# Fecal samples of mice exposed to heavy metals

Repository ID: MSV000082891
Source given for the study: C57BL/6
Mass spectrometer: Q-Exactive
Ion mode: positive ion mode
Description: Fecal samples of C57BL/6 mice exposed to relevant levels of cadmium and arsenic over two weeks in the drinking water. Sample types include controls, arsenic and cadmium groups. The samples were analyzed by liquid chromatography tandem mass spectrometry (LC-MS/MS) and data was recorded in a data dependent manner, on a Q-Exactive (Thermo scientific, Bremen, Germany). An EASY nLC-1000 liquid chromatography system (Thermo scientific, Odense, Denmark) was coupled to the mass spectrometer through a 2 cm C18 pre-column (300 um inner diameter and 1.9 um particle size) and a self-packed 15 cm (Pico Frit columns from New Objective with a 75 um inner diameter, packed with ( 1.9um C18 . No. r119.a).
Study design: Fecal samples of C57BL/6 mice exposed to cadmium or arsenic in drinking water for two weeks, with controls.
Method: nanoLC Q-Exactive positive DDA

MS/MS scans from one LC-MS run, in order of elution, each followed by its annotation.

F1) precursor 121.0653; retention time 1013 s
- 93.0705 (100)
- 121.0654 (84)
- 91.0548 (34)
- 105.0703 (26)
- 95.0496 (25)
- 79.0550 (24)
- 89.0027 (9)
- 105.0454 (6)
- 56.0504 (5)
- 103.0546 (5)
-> The ion is C8H9O+. Confidence 1.00.
Peaks:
- m/z 79.0550 C6H7+ loss of C2H2O
- m/z 91.0548 C7H7+ loss of CH2O
- m/z 93.0705 C7H9+ loss of CO
- m/z 95.0496 C6H7O+ loss of C2H2
- m/z 103.0546 C8H7+ loss of H2O
- m/z 121.0654 C8H9O+ precursor

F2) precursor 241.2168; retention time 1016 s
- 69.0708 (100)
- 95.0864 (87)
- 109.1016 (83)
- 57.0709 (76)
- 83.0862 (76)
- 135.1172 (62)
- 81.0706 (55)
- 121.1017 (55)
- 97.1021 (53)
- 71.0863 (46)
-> Level 3: related to FA 14:1, with +CH2 (+14.0157 Da). Formula C15H28O2, [M+H]+. Likely change: one more CH2 (methylated form or homolog). Treat the relationship as a lead only.
Peaks:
- m/z 57.0709 C4H9+
- m/z 69.0708 C5H9+
- m/z 71.0863 C5H11+
- m/z 81.0706 C6H9+
- m/z 83.0862 C6H11+
- m/z 95.0864 C7H11+
- m/z 97.1021 C7H13+
- m/z 109.1016 C8H13+
- m/z 121.1017 C9H13+

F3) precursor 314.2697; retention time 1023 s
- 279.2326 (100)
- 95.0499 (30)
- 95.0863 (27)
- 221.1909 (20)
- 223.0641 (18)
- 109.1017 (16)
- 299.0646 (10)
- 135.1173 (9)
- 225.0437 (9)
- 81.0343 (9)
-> Ion C18H36NO3+, likely [M+NH4]+ of C18H32O3; structure open. Confidence 0.93.
Possible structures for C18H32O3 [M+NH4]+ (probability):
- 0.04 CCCCCCCCCCC(=O)CCC(=O)CCC(C)=O (in silico)
- 0.03 octadecane-3,6,9-trione, CCCCCCCCCC(=O)CCC(=O)CCC(=O)CC
- 0.03 15,15-dimethylhexadecane-2,5,13-trione, CC(=O)CCC(=O)CCCCCCCC(=O)CC(C)(C)C
- 0.90 not listed
Peaks:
- m/z 81.0343 C5H5O+
- m/z 95.0499 C6H7O+
- m/z 95.0863 C7H11+
- m/z 109.1017 C8H13+
- m/z 135.1173 C10H15+
- m/z 221.1909 C15H25O+ loss of C3H11NO2
- m/z 279.2326 C18H31O2+ loss of H2O + NH3

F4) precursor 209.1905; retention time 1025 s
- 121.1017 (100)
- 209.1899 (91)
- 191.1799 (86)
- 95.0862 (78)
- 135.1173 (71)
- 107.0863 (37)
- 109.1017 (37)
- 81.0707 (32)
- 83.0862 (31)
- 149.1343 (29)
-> The ion is C14H25O+. Confidence 1.00.
Peaks:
- m/z 81.0707 C6H9+
- m/z 83.0862 C6H11+
- m/z 95.0862 C7H11+
- m/z 107.0863 C8H11+
- m/z 109.1017 C8H13+
- m/z 121.1017 C9H13+ loss of C5H12O
- m/z 135.1173 C10H15+ loss of C4H10O
- m/z 149.1343 C11H17+ loss of C3H8O
- m/z 191.1799 C14H23+ loss of H2O
- m/z 209.1899 C14H25O+ precursor

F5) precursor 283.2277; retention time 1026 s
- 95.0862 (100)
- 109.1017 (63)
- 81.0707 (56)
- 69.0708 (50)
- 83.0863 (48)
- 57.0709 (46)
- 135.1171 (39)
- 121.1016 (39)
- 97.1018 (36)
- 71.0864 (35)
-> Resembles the [M+H-H2O]+ spectrum of FA 16:1 (m/z 237.2213); the precursor differs by +CH2O2. Ion formula C17H31O3+. Treat the relationship as a lead only.
Peaks:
- m/z 57.0709 C4H9+
- m/z 69.0708 C5H9+
- m/z 71.0864 C5H11+
- m/z 81.0707 C6H9+
- m/z 83.0863 C6H11+
- m/z 95.0862 C7H11+
- m/z 97.1018 C7H13+
- m/z 109.1017 C8H13+
- m/z 121.1016 C9H13+
- m/z 135.1171 C10H15+

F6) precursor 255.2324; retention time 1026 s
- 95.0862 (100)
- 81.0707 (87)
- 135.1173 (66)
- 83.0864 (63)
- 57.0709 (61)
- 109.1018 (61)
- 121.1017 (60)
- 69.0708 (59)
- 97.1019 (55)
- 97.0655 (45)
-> The ion is C16H31O2+. Confidence 1.00.
Peaks:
- m/z 57.0709 C4H9+
- m/z 69.0708 C5H9+
- m/z 81.0707 C6H9+
- m/z 83.0864 C6H11+
- m/z 95.0862 C7H11+
- m/z 97.0655 C6H9O+
- m/z 97.1019 C7H13+
- m/z 109.1018 C8H13+
- m/z 121.1017 C9H13+
- m/z 135.1173 C10H15+

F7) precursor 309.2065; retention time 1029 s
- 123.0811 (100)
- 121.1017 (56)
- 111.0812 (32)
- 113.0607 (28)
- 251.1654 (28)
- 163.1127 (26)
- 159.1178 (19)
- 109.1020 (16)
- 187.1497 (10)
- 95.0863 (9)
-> The ion is C18H29O4+. Confidence 0.96.
Peaks:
- m/z 95.0863 C7H11+
- m/z 109.1020 C8H13+
- m/z 111.0812 C7H11O+
- m/z 113.0607 C6H9O2+
- m/z 121.1017 C9H13+
- m/z 123.0811 C8H11O+
- m/z 159.1178 C12H15+
- m/z 163.1127 C11H15O+
- m/z 187.1497 C14H19+
- m/z 251.1654 C15H23O3+ loss of C3H6O

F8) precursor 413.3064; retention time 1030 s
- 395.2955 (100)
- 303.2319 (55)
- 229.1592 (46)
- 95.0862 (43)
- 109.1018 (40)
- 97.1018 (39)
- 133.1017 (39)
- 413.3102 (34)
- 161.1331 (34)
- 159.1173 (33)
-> The ion is C27H41O3+. Class: Steroids and steroid derivatives. Confidence 1.00.
Peaks:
- m/z 95.0862 C7H11+
- m/z 97.1018 C7H13+
- m/z 109.1018 C8H13+
- m/z 133.1017 C10H13+
- m/z 159.1173 C12H15+
- m/z 161.1331 C12H17+
- m/z 229.1592 C16H21O+
- m/z 395.2955 C27H39O2+ loss of H2O
- m/z 413.3102 C27H41O3+ precursor

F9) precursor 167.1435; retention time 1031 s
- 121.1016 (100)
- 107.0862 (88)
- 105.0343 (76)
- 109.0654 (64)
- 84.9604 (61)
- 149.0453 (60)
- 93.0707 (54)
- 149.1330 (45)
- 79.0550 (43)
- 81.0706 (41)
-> The ion is C11H19O+. Confidence 1.00.
Peaks:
- m/z 79.0550 C6H7+ loss of C5H12O
- m/z 81.0706 C6H9+ loss of C5H10O
- m/z 93.0707 C7H9+ loss of C4H10O
- m/z 107.0862 C8H11+ loss of C3H8O
- m/z 109.0654 C7H9O+ loss of C4H10
- m/z 121.1016 C9H13+ loss of C2H6O
- m/z 149.1330 C11H17+ loss of H2O

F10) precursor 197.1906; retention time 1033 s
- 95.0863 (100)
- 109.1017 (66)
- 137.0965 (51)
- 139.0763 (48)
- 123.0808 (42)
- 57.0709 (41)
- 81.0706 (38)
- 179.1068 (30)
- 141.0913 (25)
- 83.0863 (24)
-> Ion C13H25O+, likely [M+H]+ of C13H24O; structure open. Confidence 0.90.
Peaks:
- m/z 57.0709 C4H9+
- m/z 81.0706 C6H9+
- m/z 83.0863 C6H11+
- m/z 95.0863 C7H11+
- m/z 109.1017 C8H13+ loss of C5H12O

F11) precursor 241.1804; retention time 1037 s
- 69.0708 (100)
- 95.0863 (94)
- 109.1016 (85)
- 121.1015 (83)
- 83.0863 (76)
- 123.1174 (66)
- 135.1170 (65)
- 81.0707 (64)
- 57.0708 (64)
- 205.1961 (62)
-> The ion is C14H25O3+. Confidence 1.00.
Peaks:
- m/z 57.0708 C4H9+
- m/z 69.0708 C5H9+
- m/z 81.0707 C6H9+
- m/z 83.0863 C6H11+
- m/z 95.0863 C7H11+
- m/z 109.1016 C8H13+
- m/z 121.1015 C9H13+
- m/z 123.1174 C9H15+
- m/z 135.1170 C10H15+

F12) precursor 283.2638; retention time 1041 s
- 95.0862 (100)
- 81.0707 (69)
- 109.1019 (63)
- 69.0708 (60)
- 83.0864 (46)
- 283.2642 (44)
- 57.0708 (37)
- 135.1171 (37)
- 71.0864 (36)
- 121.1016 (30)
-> Ion C18H35O2+, likely [M+H]+ of C18H34O2; structure open. Confidence 0.81.
Peaks:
- m/z 57.0708 C4H9+
- m/z 69.0708 C5H9+
- m/z 71.0864 C5H11+
- m/z 81.0707 C6H9+
- m/z 83.0864 C6H11+
- m/z 95.0862 C7H11+
- m/z 109.1019 C8H13+
- m/z 121.1016 C9H13+
- m/z 135.1171 C10H15+
- m/z 283.2642 C18H35O2+ precursor

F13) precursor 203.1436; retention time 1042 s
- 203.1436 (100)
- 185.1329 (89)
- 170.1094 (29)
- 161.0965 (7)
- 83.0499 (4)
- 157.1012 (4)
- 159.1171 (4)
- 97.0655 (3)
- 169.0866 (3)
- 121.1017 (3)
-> The ion is C14H19O+. Confidence 1.00.
Peaks:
- m/z 83.0499 C5H7O+
- m/z 161.0965 C11H13O+ loss of C3H6
- m/z 170.1094 C13H14+•
- m/z 185.1329 C14H17+ loss of H2O
- m/z 203.1436 C14H19O+ precursor

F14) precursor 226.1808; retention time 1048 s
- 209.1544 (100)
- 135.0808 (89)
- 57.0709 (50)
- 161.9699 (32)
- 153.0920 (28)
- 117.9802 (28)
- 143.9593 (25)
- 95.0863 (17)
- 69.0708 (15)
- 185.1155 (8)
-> Ion C13H24NO2+, likely [M+NH4]+ of C13H20O2; structure open. Confidence 0.92.
Peaks:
- m/z 57.0709 C4H9+
- m/z 69.0708 C5H9+
- m/z 95.0863 C7H11+
- m/z 153.0920 C9H13O2+ loss of C4H11N
- m/z 209.1544 C13H21O2+ loss of NH3

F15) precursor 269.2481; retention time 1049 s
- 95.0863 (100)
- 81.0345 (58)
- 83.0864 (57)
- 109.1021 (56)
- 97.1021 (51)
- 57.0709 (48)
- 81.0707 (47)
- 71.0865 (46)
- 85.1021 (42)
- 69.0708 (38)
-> The ion is C17H33O2+. Confidence 1.00.
Peaks:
- m/z 57.0709 C4H9+
- m/z 69.0708 C5H9+
- m/z 71.0865 C5H11+
- m/z 81.0345 C5H5O+
- m/z 81.0707 C6H9+
- m/z 83.0864 C6H11+
- m/z 85.1021 C6H13+
- m/z 95.0863 C7H11+
- m/z 97.1021 C7H13+
- m/z 109.1021 C8H13+

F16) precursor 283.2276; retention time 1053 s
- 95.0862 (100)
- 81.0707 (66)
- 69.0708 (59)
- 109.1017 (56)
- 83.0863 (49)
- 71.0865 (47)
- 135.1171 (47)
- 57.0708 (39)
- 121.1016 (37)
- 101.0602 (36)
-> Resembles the [M+H-H2O]+ spectrum of FA 16:1 (m/z 237.2213); the precursor differs by +CH2O2. Ion formula C17H31O3+. The link is tentative.
Peaks:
- m/z 57.0708 C4H9+
- m/z 69.0708 C5H9+
- m/z 71.0865 C5H11+
- m/z 81.0707 C6H9+
- m/z 83.0863 C6H11+
- m/z 95.0862 C7H11+
- m/z 101.0602 C5H9O2+
- m/z 109.1017 C8H13+
- m/z 121.1016 C9H13+
- m/z 135.1171 C10H15+

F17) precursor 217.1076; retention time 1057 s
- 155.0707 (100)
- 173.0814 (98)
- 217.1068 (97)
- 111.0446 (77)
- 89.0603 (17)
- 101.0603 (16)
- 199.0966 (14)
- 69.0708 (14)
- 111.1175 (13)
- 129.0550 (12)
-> Not annotated.

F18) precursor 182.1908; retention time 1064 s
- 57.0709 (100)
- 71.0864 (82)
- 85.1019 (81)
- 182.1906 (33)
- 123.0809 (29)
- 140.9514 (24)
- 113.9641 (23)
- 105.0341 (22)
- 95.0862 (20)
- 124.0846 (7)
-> The ion is C12H24N+. Confidence 1.00.
Peaks:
- m/z 57.0709 C4H9+
- m/z 71.0864 C5H11+
- m/z 85.1019 C6H13+ loss of C6H11N
- m/z 95.0862 C7H11+ loss of C5H13N
- m/z 182.1906 C12H24N+ precursor

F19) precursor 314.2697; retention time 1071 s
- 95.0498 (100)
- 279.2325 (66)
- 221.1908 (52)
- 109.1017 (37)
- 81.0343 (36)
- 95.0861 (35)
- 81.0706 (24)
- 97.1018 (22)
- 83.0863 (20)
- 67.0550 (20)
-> Ion C18H36NO3+, likely [M+NH4]+ of C18H32O3; structure open. Confidence 0.94.
Possible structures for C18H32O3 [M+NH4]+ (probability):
- 0.04 CCCCCCCCCCC(=O)CCC(=O)CCC(C)=O (in silico)
- 0.03 octadecane-3,6,9-trione, CCCCCCCCCC(=O)CCC(=O)CCC(=O)CC
- 0.03 15,15-dimethylhexadecane-2,5,13-trione, CC(=O)CCC(=O)CCCCCCCC(=O)CC(C)(C)C
- 0.90 not listed
Peaks:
- m/z 67.0550 C5H7+
- m/z 81.0343 C5H5O+
- m/z 81.0706 C6H9+
- m/z 83.0863 C6H11+
- m/z 95.0498 C6H7O+
- m/z 95.0861 C7H11+
- m/z 97.1018 C7H13+
- m/z 109.1017 C8H13+
- m/z 221.1908 C15H25O+ loss of C3H11NO2
- m/z 279.2325 C18H31O2+ loss of H2O + NH3

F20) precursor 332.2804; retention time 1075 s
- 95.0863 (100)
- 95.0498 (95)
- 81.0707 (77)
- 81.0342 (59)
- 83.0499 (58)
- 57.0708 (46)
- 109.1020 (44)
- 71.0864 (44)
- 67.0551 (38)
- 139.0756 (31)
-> Ion C18H38NO4+, likely [M+NH4]+ of C18H34O4; structure open. Confidence 0.93.
Peaks:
- m/z 57.0708 C4H9+
- m/z 67.0551 C5H7+
- m/z 71.0864 C5H11+
- m/z 81.0342 C5H5O+
- m/z 81.0707 C6H9+
- m/z 83.0499 C5H7O+
- m/z 95.0498 C6H7O+
- m/z 95.0863 C7H11+
- m/z 109.1020 C8H13+
- m/z 139.0756 C8H11O2+

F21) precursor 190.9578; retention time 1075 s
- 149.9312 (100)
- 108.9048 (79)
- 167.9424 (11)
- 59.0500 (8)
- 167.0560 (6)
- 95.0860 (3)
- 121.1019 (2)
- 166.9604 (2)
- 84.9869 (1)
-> No confident match or formula.

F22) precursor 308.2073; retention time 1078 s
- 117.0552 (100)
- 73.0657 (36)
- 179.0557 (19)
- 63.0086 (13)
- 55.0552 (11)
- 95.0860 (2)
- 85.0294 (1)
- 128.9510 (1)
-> The ion is C14H30NO6+. Confidence 0.99.
Peaks:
- m/z 55.0552 C4H7+
- m/z 63.0086 CH3O3+
- m/z 73.0657 C4H9O+
- m/z 117.0552 C5H9O3+
- m/z 179.0557 C6H11O6+

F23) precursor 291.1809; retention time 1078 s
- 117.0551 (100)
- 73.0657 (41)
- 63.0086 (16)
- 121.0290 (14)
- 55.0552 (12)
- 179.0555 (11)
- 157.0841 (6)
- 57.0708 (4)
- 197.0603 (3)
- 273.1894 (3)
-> Ion C14H27O6+, likely [M+H]+ of C14H26O6; structure open. Confidence 0.96.
Possible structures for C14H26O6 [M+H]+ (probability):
- 0.08 CC(OC(=O)OC(C)(C)C)C(C)OC(=O)OC(C)(C)C
- 0.04 CC(C)COC(=O)OC(C)C(C)OC(=O)OCC(C)C
- 0.04 butan-2-yl 3-butan-2-yloxycarbonyloxybutan-2-yl carbonate, CCC(C)OC(=O)OC(C)C(C)OC(=O)OC(C)CC
- 0.84 not listed
Peaks:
- m/z 55.0552 C4H7+
- m/z 63.0086 CH3O3+
- m/z 73.0657 C4H9O+
- m/z 117.0551 C5H9O3+
- m/z 121.0290 C7H5O2+
- m/z 179.0555 C6H11O6+

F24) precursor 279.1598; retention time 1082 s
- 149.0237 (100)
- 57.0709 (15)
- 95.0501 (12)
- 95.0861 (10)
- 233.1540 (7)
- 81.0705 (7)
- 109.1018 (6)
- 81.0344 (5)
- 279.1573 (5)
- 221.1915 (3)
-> [M+H]+ of C16H22O4. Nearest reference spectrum Dibutyl phthalate, CCCCOC(=O)c1ccccc1C(=O)OCCCC; the fit is partial, so an isomer is as likely. Could also be Diisobutyl phthalate (CC(C)COC(=O)c1ccccc1C(=O)OCC(C)C).
Peaks:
- m/z 57.0709 C4H9+
- m/z 81.0705 C6H9+
- m/z 95.0861 C7H11+
- m/z 109.1018 C8H13+
- m/z 149.0237 C8H5O3+

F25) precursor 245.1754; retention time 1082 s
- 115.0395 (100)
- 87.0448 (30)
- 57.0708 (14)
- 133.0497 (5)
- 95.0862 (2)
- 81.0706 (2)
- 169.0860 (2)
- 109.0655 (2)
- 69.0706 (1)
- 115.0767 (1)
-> Ion C13H25O4+, likely [M+H]+ of C13H24O4; structure open. Class: Fatty Acyls. Confidence 0.81.
Peaks:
- m/z 57.0708 C4H9+
- m/z 87.0448 C4H7O2+
- m/z 115.0395 C5H7O3+
- m/z 133.0497 C5H9O4+

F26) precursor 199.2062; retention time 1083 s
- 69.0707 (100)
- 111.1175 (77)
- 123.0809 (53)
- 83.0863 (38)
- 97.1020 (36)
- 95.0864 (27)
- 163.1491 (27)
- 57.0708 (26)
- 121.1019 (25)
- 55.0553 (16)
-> Ion C13H27O+, likely [M+H]+ of C13H26O; structure open. Confidence 0.91.
Peaks:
- m/z 55.0553 C4H7+
- m/z 57.0708 C4H9+
- m/z 69.0707 C5H9+
- m/z 83.0863 C6H11+
- m/z 95.0864 C7H11+
- m/z 97.1020 C7H13+
- m/z 111.1175 C8H15+ loss of C5H12O

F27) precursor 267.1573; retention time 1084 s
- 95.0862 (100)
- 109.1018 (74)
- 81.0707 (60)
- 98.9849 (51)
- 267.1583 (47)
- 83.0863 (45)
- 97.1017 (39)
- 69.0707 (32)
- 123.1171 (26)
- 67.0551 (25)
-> The ion is C13H24NaO4+. This ion alone may not settle the call. Confidence 0.98.
Peaks:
- m/z 67.0551 C5H7+
- m/z 69.0707 C5H9+
- m/z 81.0707 C6H9+
- m/z 83.0863 C6H11+
- m/z 95.0862 C7H11+
- m/z 97.1017 C7H13+
- m/z 109.1018 C8H13+
- m/z 123.1171 C9H15+
- m/z 267.1583 C13H24NaO4+ precursor

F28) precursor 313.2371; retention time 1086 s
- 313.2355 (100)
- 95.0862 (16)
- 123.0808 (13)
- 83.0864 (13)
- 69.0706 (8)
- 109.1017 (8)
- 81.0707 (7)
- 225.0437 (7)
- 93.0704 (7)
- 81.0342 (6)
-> No annotation.

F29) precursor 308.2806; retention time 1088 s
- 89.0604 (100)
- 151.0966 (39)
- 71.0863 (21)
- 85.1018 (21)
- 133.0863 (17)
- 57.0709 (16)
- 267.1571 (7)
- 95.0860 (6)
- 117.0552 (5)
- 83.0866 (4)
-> Ion C16H38NO4+, likely [M+NH4]+ of C16H34O4; structure open. Class: Organooxygen compounds. Confidence 0.95.
Possible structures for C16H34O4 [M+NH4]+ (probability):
- 0.49 2-[2-(2-decoxyethoxy)ethoxy]ethanol, CCCCCCCCCCOCCOCCOCCO
- 0.14 2-[2-[2-(8-methylnonoxy)ethoxy]ethoxy]ethanol, CC(C)CCCCCCCOCCOCCOCCO
- 0.06 2-[2-[2-(3-methylnonoxy)ethoxy]ethoxy]ethanol, CCCCCCC(C)CCOCCOCCOCCO
- 0.04 2-[2-[2-(7-methylnonoxy)ethoxy]ethoxy]ethanol, CCC(C)CCCCCCOCCOCCOCCO
- 0.27 not listed
Peaks:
- m/z 57.0709 C4H9+
- m/z 71.0863 C5H11+
- m/z 83.0866 C6H11+
- m/z 85.1018 C6H13+
- m/z 95.0860 C7H11+
- m/z 117.0552 C5H9O3+
- m/z 151.0966 C6H15O4+

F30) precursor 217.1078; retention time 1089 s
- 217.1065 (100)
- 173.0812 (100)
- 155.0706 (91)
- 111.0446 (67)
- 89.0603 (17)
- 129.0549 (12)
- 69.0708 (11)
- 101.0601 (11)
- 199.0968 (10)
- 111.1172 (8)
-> No annotation.

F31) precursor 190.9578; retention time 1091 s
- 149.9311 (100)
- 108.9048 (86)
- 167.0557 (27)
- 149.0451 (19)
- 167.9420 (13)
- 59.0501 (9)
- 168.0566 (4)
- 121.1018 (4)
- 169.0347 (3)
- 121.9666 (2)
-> Not annotated.

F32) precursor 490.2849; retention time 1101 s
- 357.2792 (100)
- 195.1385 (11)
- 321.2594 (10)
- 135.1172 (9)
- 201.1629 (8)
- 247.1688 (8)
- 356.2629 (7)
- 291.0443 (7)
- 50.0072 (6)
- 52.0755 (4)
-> No annotation.

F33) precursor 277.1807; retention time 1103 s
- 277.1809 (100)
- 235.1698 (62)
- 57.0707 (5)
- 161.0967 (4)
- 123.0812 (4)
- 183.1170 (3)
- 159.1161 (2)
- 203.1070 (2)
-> The ion is C17H25O3+. Confidence 0.99.
Peaks:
- m/z 57.0707 C4H9+
- m/z 123.0812 C8H11O+
- m/z 161.0967 C11H13O+
- m/z 183.1170 C14H15+ loss of C3H10O3
- m/z 235.1698 C15H23O2+ loss of C2H2O
- m/z 277.1809 C17H25O3+ precursor

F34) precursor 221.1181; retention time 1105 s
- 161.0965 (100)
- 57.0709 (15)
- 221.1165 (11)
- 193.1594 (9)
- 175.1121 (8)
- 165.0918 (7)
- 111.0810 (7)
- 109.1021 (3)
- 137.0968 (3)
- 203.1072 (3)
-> The ion is C13H17O3+. Confidence 1.00.
Peaks:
- m/z 57.0709 C4H9+
- m/z 111.0810 C7H11O+
- m/z 161.0965 C11H13O+ loss of C2H4O2
- m/z 165.0918 C10H13O2+ loss of C3H4O
- m/z 175.1121 C12H15O+ loss of CH2O2
- m/z 221.1165 C13H17O3+ precursor

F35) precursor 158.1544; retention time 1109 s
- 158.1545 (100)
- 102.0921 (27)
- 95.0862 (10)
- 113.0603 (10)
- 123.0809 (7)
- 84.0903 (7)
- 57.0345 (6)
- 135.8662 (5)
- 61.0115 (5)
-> Ion C9H20NO+, likely [M+H]+ of C9H19NO; structure open. Confidence 0.93.
Peaks:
- m/z 57.0345 C3H5O+
- m/z 95.0862 C7H11+ loss of C2H9NO
- m/z 102.0921 C5H12NO+ loss of C4H8
- m/z 158.1545 C9H20NO+ precursor

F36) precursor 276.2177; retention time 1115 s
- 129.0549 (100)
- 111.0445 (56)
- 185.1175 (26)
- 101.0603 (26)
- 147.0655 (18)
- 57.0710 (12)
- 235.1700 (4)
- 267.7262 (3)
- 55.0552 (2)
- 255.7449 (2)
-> The ion is C14H30NO4+. Class: Fatty Acyls. Confidence 1.00.
Peaks:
- m/z 57.0710 C4H9+
- m/z 101.0603 C5H9O2+
- m/z 111.0445 C6H7O2+
- m/z 129.0549 C6H9O3+
- m/z 147.0655 C6H11O4+

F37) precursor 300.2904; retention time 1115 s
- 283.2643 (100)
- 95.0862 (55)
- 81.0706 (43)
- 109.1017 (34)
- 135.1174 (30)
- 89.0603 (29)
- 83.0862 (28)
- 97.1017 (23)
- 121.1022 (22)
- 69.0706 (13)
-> Ion C18H38NO2+, likely [M+NH4]+ of C18H34O2; structure open. Confidence 0.94.
Peaks:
- m/z 69.0706 C5H9+
- m/z 81.0706 C6H9+
- m/z 83.0862 C6H11+
- m/z 95.0862 C7H11+
- m/z 97.1017 C7H13+
- m/z 109.1017 C8H13+
- m/z 121.1022 C9H13+
- m/z 135.1174 C10H15+
- m/z 283.2643 C18H35O2+ loss of NH3

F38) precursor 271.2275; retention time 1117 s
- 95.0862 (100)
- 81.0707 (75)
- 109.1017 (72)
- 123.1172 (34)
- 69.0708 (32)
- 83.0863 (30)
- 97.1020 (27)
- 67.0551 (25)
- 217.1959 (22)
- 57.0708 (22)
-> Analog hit: 8-hydroxy-8-(3-octyloxiran-2-yl)octanoic acid | CCCCCCCCC1OC1C(O)CCCCCCC(=O)O | [M+H]+ | delta -44.0262 | -C2H4O. Ion C16H31O3+, neutral C16H30O3. Treat the relationship as a lead only.
Peaks:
- m/z 57.0708 C4H9+
- m/z 67.0551 C5H7+
- m/z 69.0708 C5H9+
- m/z 81.0707 C6H9+
- m/z 83.0863 C6H11+
- m/z 95.0862 C7H11+
- m/z 97.1020 C7H13+
- m/z 109.1017 C8H13+
- m/z 123.1172 C9H15+
- m/z 217.1959 C16H25+ loss of 3 H2O
